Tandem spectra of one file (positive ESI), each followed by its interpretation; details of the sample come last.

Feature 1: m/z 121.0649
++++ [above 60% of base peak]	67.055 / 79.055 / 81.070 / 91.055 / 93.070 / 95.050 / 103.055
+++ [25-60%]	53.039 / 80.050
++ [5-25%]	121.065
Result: The ion is C8H9O+. Likely class: Benzene and substituted derivatives. Observed at 0.2 min.
Peak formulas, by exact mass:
- m/z 53.039 C4H5+ (loss of C4H4O)
- m/z 67.055 C5H7+ (loss of C3H2O)
- m/z 79.055 C6H7+ (loss of C2H2O)
- m/z 91.055 C7H7+ (loss of CH2O)
- m/z 93.070 C7H9+ (loss of CO)
- m/z 95.050 C6H7O+ (loss of C2H2)
- m/z 103.055 C8H7+ (loss of H2O)
- m/z 121.065 precursor

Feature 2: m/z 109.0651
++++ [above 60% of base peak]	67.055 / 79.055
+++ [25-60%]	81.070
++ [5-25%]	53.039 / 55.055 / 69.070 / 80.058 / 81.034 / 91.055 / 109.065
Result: The ion is C7H9O+. Observed at 0.2 min.
Peak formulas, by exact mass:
- m/z 53.039 C4H5+ (loss of C3H4O)
- m/z 55.055 C4H7+ (loss of C3H2O)
- m/z 67.055 C5H7+ (loss of C2H2O)
- m/z 79.055 C6H7+ (loss of CH2O)
- m/z 81.034 C5H5O+ (loss of C2H4)
- m/z 81.070 C6H9+ (loss of CO)
- m/z 91.055 C7H7+ (loss of H2O)
- m/z 109.065 precursor

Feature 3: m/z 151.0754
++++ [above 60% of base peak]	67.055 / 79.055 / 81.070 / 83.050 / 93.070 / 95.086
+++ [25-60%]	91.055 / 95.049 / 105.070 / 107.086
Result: The ion is C9H11O2+. Observed at 0.2 min.
Peak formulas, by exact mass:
- m/z 67.055 C5H7+ (loss of C4H4O2)
- m/z 79.055 C6H7+ (loss of C3H4O2)
- m/z 81.070 C6H9+ (loss of C3H2O2)
- m/z 83.050 C5H7O+ (loss of C4H4O)
- m/z 91.055 C7H7+ (loss of C2H4O2)
- m/z 93.070 C7H9+ (loss of C2H2O2)
- m/z 95.049 C6H7O+ (loss of C3H4O)
- m/z 95.086 C7H11+ (loss of C2O2)
- m/z 105.070 C8H9+ (loss of CH2O2)
- m/z 107.086 C8H11+ (loss of CO2)

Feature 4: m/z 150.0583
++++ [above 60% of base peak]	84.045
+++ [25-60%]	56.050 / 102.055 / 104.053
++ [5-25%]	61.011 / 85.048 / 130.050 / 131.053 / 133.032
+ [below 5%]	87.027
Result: [M+H]+ of C5H11NO2S. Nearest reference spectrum Methionine, CSCCC(N)C(=O)O; the fit is partial, so an isomer is as likely. Belongs to Organic acids and derivatives > Carboxylic acids and derivatives. Observed at 0.3 min.
Peak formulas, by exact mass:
- m/z 56.050 C3H6N+ (loss of C2H6O2S)
- m/z 61.011 C2H5S+ (loss of C3H7NO2)
- m/z 84.045 C4H6NO+ (loss of CH6OS)
- m/z 87.027 C4H7S+ (loss of CH5NO2)
- m/z 102.055 C4H8NO2+ (loss of CH4S)
- m/z 104.053 C4H10NS+ (loss of CH2O2)
- m/z 133.032 C5H9O2S+ (loss of NH3)

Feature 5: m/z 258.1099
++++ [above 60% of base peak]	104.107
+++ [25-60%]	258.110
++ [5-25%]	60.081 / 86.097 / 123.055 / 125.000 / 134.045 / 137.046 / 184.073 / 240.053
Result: Unassigned. Observed at 0.3 min.

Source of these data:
MS platform: Q Exactive
Run type: pooled QC
Method: C8 column, positive mode, Q Exactive
Title: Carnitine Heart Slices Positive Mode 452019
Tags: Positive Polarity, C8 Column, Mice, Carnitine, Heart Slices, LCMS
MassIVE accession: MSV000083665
